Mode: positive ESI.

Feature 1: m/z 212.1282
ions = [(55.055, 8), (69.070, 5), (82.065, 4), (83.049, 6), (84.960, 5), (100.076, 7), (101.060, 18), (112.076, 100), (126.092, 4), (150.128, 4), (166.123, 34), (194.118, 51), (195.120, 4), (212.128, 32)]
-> Composition C11H18NO3+; not identified further. Estimated probability 1.00. RT 2.2 min.
Assigned peaks: 212.128 C11H18NO3+ (precursor) | 194.118 C11H16NO2+ (loss of H2O) | 166.123 C10H16NO+ (loss of CH2O2) | 150.128 C10H16N+ (loss of CH2O3) | 112.076 C6H10NO+ | 101.060 C5H9O2+ | 100.076 C5H10NO+ | 83.049 C5H7O+ | 82.065 C5H8N+ | 69.070 C5H9+ | 55.055 C4H7+

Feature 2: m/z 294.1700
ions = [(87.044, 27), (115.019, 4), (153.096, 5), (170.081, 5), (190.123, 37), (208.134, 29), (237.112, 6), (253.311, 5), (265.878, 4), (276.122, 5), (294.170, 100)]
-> Composition C16H24NO4+; not identified further. Estimated probability 0.98. RT 2.3 min.
Assigned peaks: 294.170 C16H24NO4+ (precursor) | 237.112 C13H17O4+ (loss of C3H7N) | 208.134 C12H18NO2+ (loss of C4H6O2) | 190.123 C12H16NO+ | 170.081 C8H12NO3+ | 87.044 C4H7O2+

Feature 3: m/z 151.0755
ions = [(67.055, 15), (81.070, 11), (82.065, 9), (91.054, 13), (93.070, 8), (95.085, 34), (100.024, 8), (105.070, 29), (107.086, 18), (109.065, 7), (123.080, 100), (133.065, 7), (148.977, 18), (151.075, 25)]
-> Composition C9H11O2+; not identified further. Estimated probability 1.00. RT 2.3 min.
Assigned peaks: 151.075 C9H11O2+ (precursor) | 133.065 C9H9O+ (loss of H2O) | 123.080 C8H11O+ (loss of CO) | 109.065 C7H9O+ (loss of C2H2O) | 107.086 C8H11+ (loss of CO2) | 105.070 C8H9+ (loss of CH2O2) | 95.085 C7H11+ (loss of C2O2) | 93.070 C7H9+ (loss of C2H2O2) | 91.054 C7H7+ (loss of C2H4O2) | 81.070 C6H9+ (loss of C3H2O2) | 67.055 C5H7+ (loss of C4H4O2)

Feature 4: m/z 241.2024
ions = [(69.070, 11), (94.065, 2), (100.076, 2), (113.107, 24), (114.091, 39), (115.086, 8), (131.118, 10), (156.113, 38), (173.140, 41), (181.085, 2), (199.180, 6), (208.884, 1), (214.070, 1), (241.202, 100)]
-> Likely formula C12H24N4O ([M+H]+, ion C12H25N4O+). Likely class: Carboxylic acids and derivatives. Estimated probability 0.98. RT 2.3 min.
Assigned peaks: 241.202 C12H25N4O+ (precursor) | 199.180 C11H23N2O+ (loss of CH2N2) | 173.140 C7H17N4O+ (loss of C5H8) | 156.113 C7H14N3O+ (loss of C5H11N) | 131.118 C6H15N2O+ | 115.086 C5H11N2O+ | 114.091 C6H12NO+ | 113.107 C6H13N2+ | 100.076 C5H10NO+ | 94.065 C6H8N+ | 69.070 C5H9+
Structure candidates for C12H24N4O [M+H]+, most likely first: CC(=O)NCCCCNC(N)=NCC=C(C)C: 0.29 | CC(=O)NCCCCN(CC=C(C)C)C(=N)N: 0.24 | none of these: 0.47

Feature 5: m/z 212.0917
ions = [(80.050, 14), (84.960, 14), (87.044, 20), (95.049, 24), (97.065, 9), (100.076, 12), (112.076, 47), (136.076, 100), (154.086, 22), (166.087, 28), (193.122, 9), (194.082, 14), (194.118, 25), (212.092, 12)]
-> Likely formula C10H13NO4 ([M+H]+, ion C10H14NO4+). Estimated probability 0.70. RT 2.3 min.
Assigned peaks: 212.092 C10H14NO4+ (precursor) | 194.082 C10H12NO3+ (loss of H2O) | 166.087 C9H12NO2+ (loss of CH2O2) | 154.086 C8H12NO2+ (loss of C2H2O2) | 136.076 C8H10NO+ (loss of C2H4O3) | 112.076 C6H10NO+ | 100.076 C5H10NO+ | 97.065 C6H9O+ | 95.049 C6H7O+ | 87.044 C4H7O2+ | 80.050 C5H6N+

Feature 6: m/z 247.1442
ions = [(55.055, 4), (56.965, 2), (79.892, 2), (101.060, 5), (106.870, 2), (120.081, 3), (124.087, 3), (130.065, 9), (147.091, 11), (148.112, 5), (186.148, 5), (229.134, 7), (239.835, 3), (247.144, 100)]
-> Composition C14H19N2O2+; not identified further. Estimated probability 0.99. RT 2.4 min.
Assigned peaks: 247.144 C14H19N2O2+ (precursor) | 229.134 C14H17N2O+ (loss of H2O) | 148.112 C10H14N+ (loss of C4H5NO2) | 147.091 C9H11N2+ | 130.065 C9H8N+ | 120.081 C8H10N+ | 101.060 C5H9O2+ | 55.055 C4H7+

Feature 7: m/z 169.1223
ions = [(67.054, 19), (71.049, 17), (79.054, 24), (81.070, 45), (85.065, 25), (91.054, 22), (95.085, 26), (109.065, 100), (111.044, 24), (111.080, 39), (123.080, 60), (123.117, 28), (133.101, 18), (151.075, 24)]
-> Composition C10H17O2+; not identified further. Estimated probability 1.00. RT 2.4 min.
Assigned peaks: 133.101 C10H13+ (loss of 2 H2O) | 123.117 C9H15+ (loss of CH2O2) | 123.080 C8H11O+ (loss of C2H6O) | 111.080 C7H11O+ (loss of C3H6O) | 111.044 C6H7O2+ (loss of C4H10) | 109.065 C7H9O+ (loss of C3H8O) | 95.085 C7H11+ (loss of C3H6O2) | 91.054 C7H7+ (loss of C3H10O2) | 85.065 C5H9O+ (loss of C5H8O) | 81.070 C6H9+ (loss of C4H8O2) | 79.054 C6H7+ (loss of C4H10O2) | 71.049 C4H7O+ (loss of C6H10O) | 67.054 C5H7+

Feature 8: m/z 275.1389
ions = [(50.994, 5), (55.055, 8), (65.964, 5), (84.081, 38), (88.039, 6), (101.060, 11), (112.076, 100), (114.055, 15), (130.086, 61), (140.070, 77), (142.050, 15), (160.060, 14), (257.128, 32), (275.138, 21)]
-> Likely formula C15H18N2O3 ([M+H]+, ion C15H19N2O3+). Estimated probability 0.95. RT 2.4 min.
Assigned peaks: 275.138 C15H19N2O3+ (precursor) | 257.128 C15H17N2O2+ (loss of H2O) | 142.050 C6H8NO3+ | 140.070 C7H10NO2+ | 130.086 C6H12NO2+ | 114.055 C5H8NO2+ | 112.076 C6H10NO+ | 101.060 C5H9O2+ | 88.039 C3H6NO2+ | 84.081 C5H10N+ | 55.055 C4H7+
Structure candidates for C15H18N2O3 [M+H]+, most likely first: O=C(O)CCCCNCC(=O)c1c[nH]c2ccccc12 (in silico): 0.10 | none of these: 0.90

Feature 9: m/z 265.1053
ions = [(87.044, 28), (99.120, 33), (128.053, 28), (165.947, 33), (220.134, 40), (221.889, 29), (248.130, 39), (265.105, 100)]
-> No confident match or formula. RT 2.5 min.

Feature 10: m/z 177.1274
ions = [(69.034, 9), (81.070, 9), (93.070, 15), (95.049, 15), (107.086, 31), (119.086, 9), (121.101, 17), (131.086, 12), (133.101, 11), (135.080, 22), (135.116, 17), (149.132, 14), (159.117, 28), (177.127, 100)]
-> Composition C12H17O+; not identified further. Estimated probability 1.00. RT 2.5 min.
Assigned peaks: 177.127 C12H17O+ (precursor) | 159.117 C12H15+ (loss of H2O) | 149.132 C11H17+ (loss of CO) | 135.116 C10H15+ (loss of C2H2O) | 135.080 C9H11O+ (loss of C3H6) | 133.101 C10H13+ (loss of C2H4O) | 131.086 C10H11+ (loss of C2H6O) | 121.101 C9H13+ (loss of C3H4O) | 119.086 C9H11+ (loss of C3H6O) | 107.086 C8H11+ (loss of C4H6O) | 95.049 C6H7O+ (loss of C6H10) | 93.070 C7H9+ (loss of C5H8O) | 81.070 C6H9+ (loss of C6H8O) | 69.034 C4H5O+

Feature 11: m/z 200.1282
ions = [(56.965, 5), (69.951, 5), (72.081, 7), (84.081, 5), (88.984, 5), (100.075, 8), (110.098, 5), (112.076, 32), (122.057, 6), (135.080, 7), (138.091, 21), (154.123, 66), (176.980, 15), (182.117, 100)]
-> Likely formula C10H17NO3 ([M+H]+, ion C10H18NO3+). Estimated probability 0.97. RT 2.5 min.
Assigned peaks: 182.117 C10H16NO2+ (loss of H2O) | 154.123 C9H16NO+ (loss of CH2O2) | 138.091 C8H12NO+ (loss of C2H6O2) | 135.080 C9H11O+ (loss of CH7NO2) | 112.076 C6H10NO+ (loss of C4H8O2) | 100.075 C5H10NO+ | 84.081 C5H10N+ | 72.081 C4H10N+
Structure candidates for C10H17NO3 [M+H]+, most likely first: 5-(2-oxopiperidin-1-yl)pentanoic acid, O=C(O)CCCCN1CCCCC1=O: 0.48 | none of these: 0.52

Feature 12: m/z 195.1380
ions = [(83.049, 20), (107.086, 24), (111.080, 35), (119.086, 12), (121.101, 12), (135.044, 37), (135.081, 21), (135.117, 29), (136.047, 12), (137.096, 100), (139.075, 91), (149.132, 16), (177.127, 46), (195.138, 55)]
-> Composition C12H19O2+; not identified further. Estimated probability 1.00. RT 2.5 min.
Assigned peaks: 195.138 C12H19O2+ (precursor) | 177.127 C12H17O+ (loss of H2O) | 149.132 C11H17+ (loss of CH2O2) | 139.075 C8H11O2+ (loss of C4H8) | 137.096 C9H13O+ (loss of C3H6O) | 135.117 C10H15+ (loss of C2H4O2) | 135.081 C9H11O+ (loss of C3H8O) | 121.101 C9H13+ (loss of C3H6O2) | 119.086 C9H11+ (loss of C3H8O2) | 111.080 C7H11O+ (loss of C5H8O) | 107.086 C8H11+ (loss of C4H8O2) | 83.049 C5H7O+

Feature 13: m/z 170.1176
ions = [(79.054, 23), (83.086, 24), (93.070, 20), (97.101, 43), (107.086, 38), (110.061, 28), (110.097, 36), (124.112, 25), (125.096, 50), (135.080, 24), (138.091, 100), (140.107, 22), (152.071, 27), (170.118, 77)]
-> Composition C9H16NO2+; not identified further. Estimated probability 1.00. RT 2.5 min.
Assigned peaks: 170.118 C9H16NO2+ (precursor) | 140.107 C8H14NO+ (loss of CH2O) | 138.091 C8H12NO+ (loss of CH4O) | 135.080 C9H11O+ (loss of H2O + NH3) | 125.096 C8H13O+ (loss of CH3NO) | 124.112 C8H14N+ (loss of CH2O2) | 110.097 C7H12N+ (loss of C2H4O2) | 110.061 C6H8NO+ (loss of C3H8O) | 107.086 C8H11+ (loss of CH5NO2) | 97.101 C7H13+ (loss of C2H3NO2) | 93.070 C7H9+ (loss of C2H7NO2) | 83.086 C6H11+ (loss of C3H5NO2) | 79.054 C6H7+ (loss of C3H9NO2)

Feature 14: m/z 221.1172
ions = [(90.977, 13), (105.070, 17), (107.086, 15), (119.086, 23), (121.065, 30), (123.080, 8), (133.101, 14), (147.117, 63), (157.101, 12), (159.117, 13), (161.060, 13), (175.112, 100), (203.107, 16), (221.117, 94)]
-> Likely formula C13H16O3 ([M+H]+, ion C13H17O3+). Estimated probability 0.86. RT 2.5 min.
Assigned peaks: 221.117 C13H17O3+ (precursor) | 203.107 C13H15O2+ (loss of H2O) | 175.112 C12H15O+ (loss of CH2O2) | 161.060 C10H9O2+ (loss of C3H8O) | 159.117 C12H15+ (loss of CH2O3) | 157.101 C12H13+ (loss of CH2O2 + H2O) | 147.117 C11H15+ (loss of C2H2O3) | 133.101 C10H13+ (loss of C3H4O3) | 123.080 C8H11O+ (loss of C5H6O2) | 121.065 C8H9O+ | 119.086 C9H11+ | 107.086 C8H11+ | 105.070 C8H9+
Structure candidates for C13H16O3 [M+H]+, most likely first: 7a-but-1-enyl-3a-methyl-4,5-dihydro-2-benzofuran-1,3-dione, CCC=CC12C=CCCC1(C)C(=O)OC2=O: 0.13 | 3,3,4-tris(prop-1-enyl)oxolane-2,5-dione, CC=CC1C(=O)OC(=O)C1(C=CC)C=CC: 0.04 | CC12CC=C3CCCCC3C1C(=O)OC2=O: 0.03 | none of these: 0.80

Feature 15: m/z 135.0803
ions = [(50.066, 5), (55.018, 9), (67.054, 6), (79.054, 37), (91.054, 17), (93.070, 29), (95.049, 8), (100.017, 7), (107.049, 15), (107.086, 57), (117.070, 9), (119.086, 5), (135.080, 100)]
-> Composition C9H11O+; not identified further. Estimated probability 1.00. RT 2.5 min.
Assigned peaks: 135.080 C9H11O+ (precursor) | 117.070 C9H9+ (loss of H2O) | 107.086 C8H11+ (loss of CO) | 107.049 C7H7O+ (loss of C2H4) | 95.049 C6H7O+ (loss of C3H4) | 93.070 C7H9+ (loss of C2H2O) | 91.054 C7H7+ (loss of C2H4O) | 79.054 C6H7+ (loss of C3H4O) | 67.054 C5H7+ (loss of C4H4O) | 55.018 C3H3O+ (loss of C6H8)

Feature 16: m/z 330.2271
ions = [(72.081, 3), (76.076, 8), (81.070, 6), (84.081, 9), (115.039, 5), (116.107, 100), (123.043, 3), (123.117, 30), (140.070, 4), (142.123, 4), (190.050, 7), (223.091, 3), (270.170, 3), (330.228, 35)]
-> Likely formula C17H31NO5 ([M+H]+, ion C17H32NO5+). Likely class: Fatty Acyls. Estimated probability 0.95. RT 2.5 min.
Assigned peaks: 330.228 C17H32NO5+ (precursor) | 142.123 C8H16NO+ | 123.117 C9H15+ | 116.107 C6H14NO+ | 115.039 C5H7O3+ | 84.081 C5H10N+ | 81.070 C6H9+ | 76.076 C3H10NO+
Structure candidates for C17H31NO5 [M+H]+, most likely first: COCCN1C(C)(C)CC(OC(=O)CCCC(=O)O)CC1(C)C (in silico): 0.09 | COCCN1C(C)(C)CC(OC(=O)CCC(=O)OC)CC1(C)C (in silico): 0.06 | none of these: 0.85

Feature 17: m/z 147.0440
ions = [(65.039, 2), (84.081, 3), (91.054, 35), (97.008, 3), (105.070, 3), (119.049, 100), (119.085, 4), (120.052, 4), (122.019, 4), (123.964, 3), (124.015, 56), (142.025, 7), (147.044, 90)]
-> Composition C9H7O2+; not identified further. Estimated probability 1.00. RT 2.6 min.
Assigned peaks: 147.044 C9H7O2+ (precursor) | 119.049 C8H7O+ (loss of CO) | 91.054 C7H7+ (loss of C2O2)

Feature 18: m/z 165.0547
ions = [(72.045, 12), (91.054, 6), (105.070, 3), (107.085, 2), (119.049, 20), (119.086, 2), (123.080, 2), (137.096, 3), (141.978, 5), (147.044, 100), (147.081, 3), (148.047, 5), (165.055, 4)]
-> Composition C9H9O3+; not identified further. Likely class: Cinnamic acids and derivatives. Estimated probability 1.00. RT 2.6 min.
Assigned peaks: 165.055 C9H9O3+ (precursor) | 147.044 C9H7O2+ (loss of H2O) | 119.049 C8H7O+ (loss of CH2O2) | 91.054 C7H7+ (loss of C2H2O3)

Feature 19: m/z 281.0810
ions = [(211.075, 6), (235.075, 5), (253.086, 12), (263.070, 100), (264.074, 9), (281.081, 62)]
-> Composition C17H13O4+; not identified further. Estimated probability 1.00. RT 2.6 min.
Assigned peaks: 281.081 C17H13O4+ (precursor) | 263.070 C17H11O3+ (loss of H2O) | 253.086 C16H13O3+ (loss of CO) | 235.075 C16H11O2+ (loss of CH2O2) | 211.075 C14H11O2+ (loss of C3H2O2)

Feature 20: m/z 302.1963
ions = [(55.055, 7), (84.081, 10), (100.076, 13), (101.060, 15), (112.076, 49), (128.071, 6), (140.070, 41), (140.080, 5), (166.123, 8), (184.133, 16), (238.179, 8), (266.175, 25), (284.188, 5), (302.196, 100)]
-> Composition C15H28NO5+; not identified further. Estimated probability 1.00. RT 2.6 min.
Assigned peaks: 302.196 C15H28NO5+ (precursor) | 266.175 C15H24NO3+ (loss of 2 H2O) | 238.179 C14H24NO2+ (loss of CH2O2 + H2O) | 184.133 C10H18NO2+ | 166.123 C10H16NO+ | 140.070 C7H10NO2+ | 128.071 C6H10NO2+ | 112.076 C6H10NO+ | 101.060 C5H9O2+ | 100.076 C5H10NO+ | 84.081 C5H10N+ | 55.055 C4H7+

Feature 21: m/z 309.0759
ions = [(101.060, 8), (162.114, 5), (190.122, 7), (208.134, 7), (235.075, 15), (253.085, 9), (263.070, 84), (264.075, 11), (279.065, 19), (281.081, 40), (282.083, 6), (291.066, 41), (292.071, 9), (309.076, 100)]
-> Composition C18H13O5+; not identified further. Estimated probability 1.00. RT 2.6 min.
Assigned peaks: 309.076 C18H13O5+ (precursor) | 291.066 C18H11O4+ (loss of H2O) | 281.081 C17H13O4+ (loss of CO) | 279.065 C17H11O4+ (loss of CH2O) | 263.070 C17H11O3+ (loss of CH2O2) | 253.085 C16H13O3+ (loss of C2O2) | 235.075 C16H11O2+ (loss of C2H2O3)

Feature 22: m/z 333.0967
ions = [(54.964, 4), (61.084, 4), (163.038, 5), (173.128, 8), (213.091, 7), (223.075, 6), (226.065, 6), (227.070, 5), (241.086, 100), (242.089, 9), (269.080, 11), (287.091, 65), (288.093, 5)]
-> Likely formula C17H16O7 ([M+H]+, ion C17H17O7+). Estimated probability 0.96. RT 2.6 min.
Assigned peaks: 287.091 C16H15O5+ (loss of CH2O2) | 269.080 C16H13O4+ (loss of CH2O2 + H2O) | 241.086 C15H13O3+ (loss of C2H4O4) | 227.070 C14H11O3+ | 223.075 C15H11O2+ | 213.091 C14H13O2+ | 163.038 C9H7O3+

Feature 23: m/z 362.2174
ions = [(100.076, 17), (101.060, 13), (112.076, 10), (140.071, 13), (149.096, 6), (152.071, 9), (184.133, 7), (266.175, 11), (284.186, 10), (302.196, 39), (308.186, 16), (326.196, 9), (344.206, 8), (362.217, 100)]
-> Likely formula C17H31NO7 ([M+H]+, ion C17H32NO7+). Estimated probability 0.97. RT 2.6 min.
Assigned peaks: 362.217 C17H32NO7+ (precursor) | 344.206 C17H30NO6+ (loss of H2O) | 326.196 C17H28NO5+ (loss of 2 H2O) | 308.186 C17H26NO4+ (loss of 3 H2O) | 302.196 C15H28NO5+ (loss of C2H4O2) | 284.186 C15H26NO4+ (loss of C2H6O3) | 266.175 C15H24NO3+ (loss of C2H8O4) | 184.133 C10H18NO2+ | 152.071 C8H10NO2+ | 149.096 C10H13O+ | 140.071 C7H10NO2+ | 112.076 C6H10NO+ | 101.060 C5H9O2+ | 100.076 C5H10NO+

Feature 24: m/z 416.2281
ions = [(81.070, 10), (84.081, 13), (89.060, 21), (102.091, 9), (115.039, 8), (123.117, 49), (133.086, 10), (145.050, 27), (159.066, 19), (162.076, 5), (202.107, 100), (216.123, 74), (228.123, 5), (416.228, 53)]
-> Likely formula C20H33NO8 ([M+H]+, ion C20H34NO8+). Estimated probability 0.93. RT 2.6 min.
Assigned peaks: 416.228 C20H34NO8+ (precursor) | 228.123 C11H18NO4+ | 216.123 C10H18NO4+ | 202.107 C9H16NO4+ | 162.076 C6H12NO4+ | 159.066 C7H11O4+ | 145.050 C6H9O4+ | 133.086 C6H13O3+ | 123.117 C9H15+ | 115.039 C5H7O3+ | 102.091 C5H12NO+ | 89.060 C4H9O2+ | 84.081 C5H10N+ | 81.070 C6H9+
Structure candidates for C20H33NO8 [M+H]+, most likely first: COC(=O)CCC(=O)OC1CC(C)(C)N(CCOC(=O)CCC(=O)O)C(C)(C)C1 (in silico): 0.21 | none of these: 0.79

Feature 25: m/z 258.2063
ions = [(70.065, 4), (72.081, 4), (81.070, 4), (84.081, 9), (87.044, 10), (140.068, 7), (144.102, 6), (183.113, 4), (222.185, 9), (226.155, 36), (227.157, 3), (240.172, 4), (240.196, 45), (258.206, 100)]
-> Likely formula C14H27NO3 ([M+H]+, ion C14H28NO3+). Estimated probability 0.94. RT 2.6 min.
Assigned peaks: 258.206 C14H28NO3+ (precursor) | 240.196 C14H26NO2+ (loss of H2O) | 222.185 C14H24NO+ (loss of 2 H2O) | 144.102 C7H14NO2+ | 87.044 C4H7O2+ | 84.081 C5H10N+ | 81.070 C6H9+ | 72.081 C4H10N+ | 70.065 C4H8N+

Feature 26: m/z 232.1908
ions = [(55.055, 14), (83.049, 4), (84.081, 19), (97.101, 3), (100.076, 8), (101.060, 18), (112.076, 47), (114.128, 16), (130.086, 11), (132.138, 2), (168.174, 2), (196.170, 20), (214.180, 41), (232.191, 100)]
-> Likely formula C12H25NO3 ([M+H]+, ion C12H26NO3+). Estimated probability 0.99. RT 2.6 min.
Assigned peaks: 232.191 C12H26NO3+ (precursor) | 214.180 C12H24NO2+ (loss of H2O) | 196.170 C12H22NO+ (loss of 2 H2O) | 168.174 C11H22N+ (loss of CH2O2 + H2O) | 132.138 C7H18NO+ | 130.086 C6H12NO2+ | 114.128 C7H16N+ | 112.076 C6H10NO+ | 101.060 C5H9O2+ | 100.076 C5H10NO+ | 97.101 C7H13+ | 84.081 C5H10N+ | 83.049 C5H7O+ | 55.055 C4H7+

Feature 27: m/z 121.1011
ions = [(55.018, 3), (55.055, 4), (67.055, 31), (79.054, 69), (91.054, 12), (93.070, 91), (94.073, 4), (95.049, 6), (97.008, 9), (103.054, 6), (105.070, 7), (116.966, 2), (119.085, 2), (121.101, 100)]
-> Composition C9H13+; not identified further. Estimated probability 1.00. RT 2.6 min.
Assigned peaks: 121.101 C9H13+ (precursor) | 105.070 C8H9+ (loss of CH4) | 93.070 C7H9+ (loss of C2H4) | 91.054 C7H7+ (loss of C2H6) | 79.054 C6H7+ (loss of C3H6) | 67.055 C5H7+ (loss of C4H6) | 55.055 C4H7+ (loss of C5H6)

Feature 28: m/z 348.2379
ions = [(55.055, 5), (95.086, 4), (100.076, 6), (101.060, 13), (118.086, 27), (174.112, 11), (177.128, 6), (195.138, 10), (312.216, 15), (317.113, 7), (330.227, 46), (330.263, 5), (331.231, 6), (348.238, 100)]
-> Likely formula C17H33NO6 ([M+H]+, ion C17H34NO6+). Likely class: Fatty Acyls. Estimated probability 0.85. RT 2.6 min.
Assigned peaks: 348.238 C17H34NO6+ (precursor) | 330.227 C17H32NO5+ (loss of H2O) | 312.216 C17H30NO4+ (loss of 2 H2O) | 174.112 C8H16NO3+ | 118.086 C5H12NO2+ | 101.060 C5H9O2+ | 100.076 C5H10NO+ | 95.086 C7H11+ | 55.055 C4H7+

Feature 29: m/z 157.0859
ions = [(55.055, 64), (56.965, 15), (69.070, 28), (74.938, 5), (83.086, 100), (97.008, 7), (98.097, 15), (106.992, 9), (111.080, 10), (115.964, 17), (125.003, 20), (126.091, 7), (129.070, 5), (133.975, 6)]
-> Composition C8H13O3+; not identified further. Estimated probability 1.00. RT 2.7 min.
Assigned peaks: 111.080 C7H11O+ (loss of CH2O2) | 83.086 C6H11+ (loss of C2H2O3) | 69.070 C5H9+ (loss of C3H4O3) | 55.055 C4H7+
Structure candidates, most likely first: Suberic acid, O=C(O)CCCCCCC(=O)O as [M+H-H2O]+: 0.19 | 3,3,5-trimethyloxane-2,6-dione, CC1CC(C)(C)C(=O)OC1=O as [M+H]+: 0.08 | 3-ethyl-3-methyloxane-2,6-dione, CCC1(C)CCC(=O)OC1=O as [M+H]+: 0.07 | 3,3-dimethyloxepane-2,7-dione, CC1(C)CCCC(=O)OC1=O as [M+H]+: 0.06 | none of these: 0.60

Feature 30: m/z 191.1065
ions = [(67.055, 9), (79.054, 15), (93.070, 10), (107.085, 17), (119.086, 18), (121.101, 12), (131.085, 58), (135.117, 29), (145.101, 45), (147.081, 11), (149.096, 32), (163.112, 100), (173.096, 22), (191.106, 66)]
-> Composition C12H15O2+; not identified further. Estimated probability 1.00. RT 2.7 min.
Assigned peaks: 191.106 C12H15O2+ (precursor) | 173.096 C12H13O+ (loss of H2O) | 163.112 C11H15O+ (loss of CO) | 149.096 C10H13O+ (loss of C2H2O) | 147.081 C10H11O+ (loss of C2H4O) | 145.101 C11H13+ (loss of CH2O2) | 135.117 C10H15+ (loss of C2O2) | 131.085 C10H11+ (loss of C2H4O2) | 121.101 C9H13+ (loss of C3H2O2) | 119.086 C9H11+ (loss of C3H4O2) | 107.085 C8H11+ (loss of C4H4O2) | 93.070 C7H9+ (loss of C5H6O2) | 79.054 C6H7+ | 67.055 C5H7+

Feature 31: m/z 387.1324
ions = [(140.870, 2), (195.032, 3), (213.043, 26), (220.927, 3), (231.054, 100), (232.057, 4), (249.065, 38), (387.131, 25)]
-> Unassigned. RT 2.7 min.

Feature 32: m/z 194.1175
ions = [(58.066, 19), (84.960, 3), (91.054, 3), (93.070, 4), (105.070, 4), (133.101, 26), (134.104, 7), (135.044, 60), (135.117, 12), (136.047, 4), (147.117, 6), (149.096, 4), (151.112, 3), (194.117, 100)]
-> Composition C11H16NO2+; not identified further. Estimated probability 1.00. RT 2.7 min.
Assigned peaks: 194.117 C11H16NO2+ (precursor) | 151.112 C10H15O+ (loss of HNCO) | 149.096 C10H13O+ (loss of CH3NO) | 135.117 C10H15+ (loss of CHNO2) | 135.044 C8H7O2+ (loss of C3H9N) | 133.101 C10H13+ (loss of CH3NO2) | 105.070 C8H9+ (loss of C3H7NO2) | 93.070 C7H9+ | 91.054 C7H7+ | 58.066 C3H8N+
Structure candidates for C11H16NO2 [M]+, most likely first: (4-carboxyphenyl)methyl-trimethylazanium, C[N+](C)(C)Cc1ccc(C(=O)O)cc1: 0.30 | none of these: 0.70

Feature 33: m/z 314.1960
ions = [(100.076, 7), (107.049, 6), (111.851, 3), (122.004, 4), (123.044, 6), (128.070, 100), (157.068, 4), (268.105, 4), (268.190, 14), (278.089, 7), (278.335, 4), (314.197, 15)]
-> Composition C16H28NO5+; not identified further. Estimated probability 0.99. RT 2.7 min.
Assigned peaks: 314.197 C16H28NO5+ (precursor) | 268.190 C15H26NO3+ (loss of CH2O2) | 128.070 C6H10NO2+ | 123.044 C7H7O2+ | 107.049 C7H7O+ | 100.076 C5H10NO+

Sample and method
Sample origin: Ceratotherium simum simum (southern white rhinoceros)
Mass spectrometer: Q Exactive
Sample: latitude and longitude as deposited: 32.88 N, 117.23 W; extract: methanol-water (1:1); sex: female; material: feces; method: C18 reverse phase, positive ESI, Q Exactive; health: healthy; setting: zoo
Project: SD Zoo - Rhino fecal samples 2019
